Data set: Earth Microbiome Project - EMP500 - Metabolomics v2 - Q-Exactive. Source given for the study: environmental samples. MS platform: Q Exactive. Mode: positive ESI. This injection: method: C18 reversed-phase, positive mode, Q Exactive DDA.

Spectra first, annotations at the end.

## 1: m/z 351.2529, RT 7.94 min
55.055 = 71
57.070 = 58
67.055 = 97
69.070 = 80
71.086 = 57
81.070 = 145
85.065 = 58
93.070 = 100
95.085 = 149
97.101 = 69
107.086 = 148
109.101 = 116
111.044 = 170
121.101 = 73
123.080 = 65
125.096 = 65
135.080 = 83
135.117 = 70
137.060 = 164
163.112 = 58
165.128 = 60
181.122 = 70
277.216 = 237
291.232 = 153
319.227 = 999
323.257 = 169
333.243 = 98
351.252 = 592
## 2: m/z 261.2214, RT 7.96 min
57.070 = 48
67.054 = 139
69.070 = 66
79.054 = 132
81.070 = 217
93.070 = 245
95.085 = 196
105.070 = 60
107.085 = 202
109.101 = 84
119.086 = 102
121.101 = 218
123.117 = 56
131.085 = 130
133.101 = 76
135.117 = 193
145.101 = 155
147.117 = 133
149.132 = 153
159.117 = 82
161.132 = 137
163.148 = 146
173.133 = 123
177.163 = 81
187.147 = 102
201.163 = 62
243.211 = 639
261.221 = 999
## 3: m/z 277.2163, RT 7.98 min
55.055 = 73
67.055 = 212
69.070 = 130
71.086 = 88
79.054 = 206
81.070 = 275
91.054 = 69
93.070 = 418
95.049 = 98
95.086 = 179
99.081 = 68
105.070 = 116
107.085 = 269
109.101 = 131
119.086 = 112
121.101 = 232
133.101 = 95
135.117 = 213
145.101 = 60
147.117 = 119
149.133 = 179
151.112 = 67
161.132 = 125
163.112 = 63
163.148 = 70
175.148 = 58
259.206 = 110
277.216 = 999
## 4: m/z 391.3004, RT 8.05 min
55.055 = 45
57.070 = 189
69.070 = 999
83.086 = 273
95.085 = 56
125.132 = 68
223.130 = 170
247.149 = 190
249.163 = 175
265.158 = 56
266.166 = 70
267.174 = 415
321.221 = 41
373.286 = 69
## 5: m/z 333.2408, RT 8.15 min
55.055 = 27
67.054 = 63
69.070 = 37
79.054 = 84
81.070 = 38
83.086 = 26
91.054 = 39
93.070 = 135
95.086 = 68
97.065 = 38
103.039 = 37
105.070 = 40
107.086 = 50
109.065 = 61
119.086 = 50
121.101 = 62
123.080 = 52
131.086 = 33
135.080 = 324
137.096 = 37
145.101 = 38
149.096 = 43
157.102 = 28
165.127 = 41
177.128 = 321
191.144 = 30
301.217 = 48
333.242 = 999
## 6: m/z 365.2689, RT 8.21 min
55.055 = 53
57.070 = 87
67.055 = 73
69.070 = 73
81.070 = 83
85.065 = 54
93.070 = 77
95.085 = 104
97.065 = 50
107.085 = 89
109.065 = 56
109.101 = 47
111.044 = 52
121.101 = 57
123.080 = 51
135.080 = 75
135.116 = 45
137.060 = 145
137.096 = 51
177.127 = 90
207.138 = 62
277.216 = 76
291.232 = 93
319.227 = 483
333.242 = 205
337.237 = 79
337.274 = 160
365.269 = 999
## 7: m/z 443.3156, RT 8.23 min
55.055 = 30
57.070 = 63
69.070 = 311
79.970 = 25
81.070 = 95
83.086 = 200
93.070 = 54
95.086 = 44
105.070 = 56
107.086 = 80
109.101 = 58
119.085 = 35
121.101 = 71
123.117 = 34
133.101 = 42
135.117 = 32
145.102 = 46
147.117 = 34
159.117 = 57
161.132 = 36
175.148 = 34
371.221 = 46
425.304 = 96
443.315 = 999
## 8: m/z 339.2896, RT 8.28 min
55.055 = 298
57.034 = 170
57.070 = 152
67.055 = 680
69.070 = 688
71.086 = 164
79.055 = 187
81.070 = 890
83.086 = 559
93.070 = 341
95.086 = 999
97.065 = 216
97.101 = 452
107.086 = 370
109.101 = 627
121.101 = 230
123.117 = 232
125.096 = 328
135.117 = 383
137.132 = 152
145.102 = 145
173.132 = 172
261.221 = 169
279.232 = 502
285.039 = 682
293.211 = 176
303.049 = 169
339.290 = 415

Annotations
1 (351.2529): Composition C21H35O4+; not identified further.
Assigned peaks: 55.055 C4H7+ | 57.070 C4H9+ | 67.055 C5H7+ | 69.070 C5H9+ | 71.086 C5H11+ | 81.070 C6H9+ | 85.065 C5H9O+ | 93.070 C7H9+ | 95.085 C7H11+ | 97.101 C7H13+ | 107.086 C8H11+ | 109.101 C8H13+ | 111.044 C6H7O2+ | 123.080 C8H11O+ | 125.096 C8H13O+ | 135.080 C9H11O+ | 137.060 C8H9O2+ | 163.112 C11H15O+ | 165.128 C11H17O+ | 181.122 C11H17O2+ | 277.216 C18H29O2+ (C3H6O2 lost) | 291.232 C19H31O2+ (C2H4O2 lost) | 319.227 C20H31O3+ (CH4O lost) | 323.257 C20H35O3+ (CO lost) | 333.243 C21H33O3+ (H2O lost) | 351.252 C21H35O4+ precursor
2 (261.2214): Composition C18H29O+; not identified further.
Assigned peaks: 57.070 C4H9+ | 67.054 C5H7+ | 69.070 C5H9+ | 79.054 C6H7+ | 81.070 C6H9+ | 93.070 C7H9+ | 95.085 C7H11+ | 105.070 C8H9+ | 107.085 C8H11+ | 109.101 C8H13+ | 119.086 C9H11+ | 123.117 C9H15+ | 131.085 C10H11+ | 145.101 C11H13+ | 149.132 C11H17+ | 159.117 C12H15+ | 161.132 C12H17+ | 163.148 C12H19+ (C6H10O lost) | 173.133 C13H17+ (C5H12O lost) | 177.163 C13H21+ (C5H8O lost) | 187.147 C14H19+ (C4H10O lost) | 201.163 C15H21+ (C3H8O lost) | 243.211 C18H27+ (H2O lost) | 261.221 C18H29O+ precursor
3 (277.2163): Composition C18H29O2+; not identified further.
Assigned peaks: 55.055 C4H7+ | 67.055 C5H7+ | 69.070 C5H9+ | 71.086 C5H11+ | 79.054 C6H7+ | 81.070 C6H9+ | 91.054 C7H7+ | 93.070 C7H9+ | 95.049 C6H7O+ | 95.086 C7H11+ | 99.081 C6H11O+ | 105.070 C8H9+ | 107.085 C8H11+ | 109.101 C8H13+ | 119.086 C9H11+ | 145.101 C11H13+ | 149.133 C11H17+ | 151.112 C10H15O+ | 161.132 C12H17+ | 163.112 C11H15O+ | 163.148 C12H19+ | 175.148 C13H19+ | 259.206 C18H27O+ (H2O lost) | 277.216 C18H29O2+ precursor
4 (391.3004): Composition C28H39O+; not identified further.
Assigned peaks: 55.055 C4H7+ | 57.070 C4H9+ | 69.070 C5H9+ | 83.086 C6H11+ | 95.085 C7H11+ | 125.132 C9H17+ | 247.149 C19H19+ | 249.163 C19H21+ | 265.158 C19H21O+ | 267.174 C19H23O+ | 321.221 C23H29O+ (C5H10 lost)
5 (333.2408): Composition C21H33O3+; not identified further. Co-elutes with 6, which gives this ion as a fragment: possibly formed in the source.
Assigned peaks: 55.055 C4H7+ | 67.054 C5H7+ | 69.070 C5H9+ | 79.054 C6H7+ | 81.070 C6H9+ | 83.086 C6H11+ | 91.054 C7H7+ | 93.070 C7H9+ | 95.086 C7H11+ | 97.065 C6H9O+ | 103.039 C4H7O3+ | 105.070 C8H9+ | 107.086 C8H11+ | 109.065 C7H9O+ | 119.086 C9H11+ | 123.080 C8H11O+ | 131.086 C10H11+ | 135.080 C9H11O+ | 137.096 C9H13O+ | 145.101 C11H13+ | 149.096 C10H13O+ | 157.102 C12H13+ | 165.127 C11H17O+ | 177.128 C12H17O+ | 191.144 C13H19O+ | 333.242 C21H33O3+ precursor
6 (365.2689): Composition C22H37O4+; not identified further.
Assigned peaks: 55.055 C4H7+ | 57.070 C4H9+ | 67.055 C5H7+ | 69.070 C5H9+ | 81.070 C6H9+ | 85.065 C5H9O+ | 93.070 C7H9+ | 95.085 C7H11+ | 97.065 C6H9O+ | 107.085 C8H11+ | 109.065 C7H9O+ | 109.101 C8H13+ | 111.044 C6H7O2+ | 123.080 C8H11O+ | 135.080 C9H11O+ | 137.060 C8H9O2+ | 137.096 C9H13O+ | 177.127 C12H17O+ | 207.138 C13H19O2+ | 277.216 C18H29O2+ (C4H8O2 lost) | 291.232 C19H31O2+ (C3H6O2 lost) | 319.227 C20H31O3+ (C2H6O lost) | 333.242 C21H33O3+ (CH4O lost) | 337.237 C20H33O4+ (C2H4 lost) | 337.274 C21H37O3+ (CO lost) | 365.269 C22H37O4+ precursor
7 (443.3156): Composition C28H43O4+; not identified further.
Assigned peaks: 55.055 C4H7+ | 57.070 C4H9+ | 69.070 C5H9+ | 81.070 C6H9+ | 83.086 C6H11+ | 93.070 C7H9+ | 95.086 C7H11+ | 105.070 C8H9+ | 107.086 C8H11+ | 109.101 C8H13+ | 119.085 C9H11+ | 123.117 C9H15+ | 145.102 C11H13+ | 159.117 C12H15+ | 161.132 C12H17+ | 175.148 C13H19+ | 371.221 C23H31O4+ (C5H12 lost) | 425.304 C28H41O3+ (H2O lost) | 443.315 C28H43O4+ precursor
8 (339.2896): Composition C21H39O3+; not identified further.
Assigned peaks: 55.055 C4H7+ | 57.034 C3H5O+ | 57.070 C4H9+ | 67.055 C5H7+ | 69.070 C5H9+ | 71.086 C5H11+ | 79.055 C6H7+ | 81.070 C6H9+ | 83.086 C6H11+ | 93.070 C7H9+ | 95.086 C7H11+ | 97.065 C6H9O+ | 97.101 C7H13+ | 107.086 C8H11+ | 109.101 C8H13+ | 123.117 C9H15+ | 125.096 C8H13O+ | 137.132 C10H17+ | 145.102 C11H13+ | 173.132 C13H17+ | 261.221 C18H29O+ (C3H10O2 lost) | 279.232 C18H31O2+ (C3H8O lost) | 339.290 C21H39O3+ precursor
